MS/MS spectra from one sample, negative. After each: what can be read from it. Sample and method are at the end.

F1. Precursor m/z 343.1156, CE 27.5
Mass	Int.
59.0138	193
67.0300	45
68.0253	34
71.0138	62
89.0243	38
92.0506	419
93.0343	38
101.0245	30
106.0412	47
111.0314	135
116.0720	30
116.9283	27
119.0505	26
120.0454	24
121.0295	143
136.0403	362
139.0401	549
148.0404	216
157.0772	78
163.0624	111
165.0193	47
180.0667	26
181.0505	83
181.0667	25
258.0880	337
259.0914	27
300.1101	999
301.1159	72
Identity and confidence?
Main product ions: 300.1101 C14H14N5O3-, 258.0880 C13H12N3O3-, 148.0404 C8H6NO2-, 139.0401 C7H7O3-, 136.0403 C7H6NO2-, 92.0506 C6H6N-. Likely formula C15H16N6O4 ([M-H]-, ion C15H15N6O4-). Estimated probability 0.92.
Candidates for C15H16N6O4 [M-H]-, with the chance of each: Nc1nc2c(c(=O)[nH]1)N(C=O)C(CNc1ccc(C(=O)O)cc1)CN2, p=53% | Nc1nc2c(c(=O)[nH]1)NC(CN(C=O)c1ccc(C(=O)O)cc1)CN2, p=4% | none of these, p=43%

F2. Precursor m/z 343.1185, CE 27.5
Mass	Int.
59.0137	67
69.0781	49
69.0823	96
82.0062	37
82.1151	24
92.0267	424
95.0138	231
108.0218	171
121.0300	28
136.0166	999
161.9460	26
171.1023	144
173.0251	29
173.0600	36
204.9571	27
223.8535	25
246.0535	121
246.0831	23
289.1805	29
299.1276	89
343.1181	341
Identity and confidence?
Peaks explained: 95.0138 C5H3O2-, 59.0137 C2H3O2-. Likely formula C19H20O6 ([M-H]-, ion C19H19O6-). Estimated probability 0.79.
Candidates for C19H20O6 [M-H]-, with the chance of each: COc1cc(C=CCOC(=O)c2ccc(O)cc2)cc(OC)c1OC (in silico), p=7% | 4-[5-(4-carboxyphenoxy)pentoxy]benzoic acid, O=C(O)c1ccc(OCCCCCOc2ccc(C(=O)O)cc2)cc1, p=3% | none of these, p=90%

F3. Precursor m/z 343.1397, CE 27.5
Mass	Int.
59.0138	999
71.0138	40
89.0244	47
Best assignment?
Fragment formulas: 89.0244 C3H5O3-, 71.0138 C3H3O2-, 59.0138 C2H3O2-. Likely formula C16H24O8 ([M-H]-, ion C16H23O8-). Estimated probability 0.91.

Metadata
Organism listed for the study: Stemona japonica
MS platform: Q Exactive
Title: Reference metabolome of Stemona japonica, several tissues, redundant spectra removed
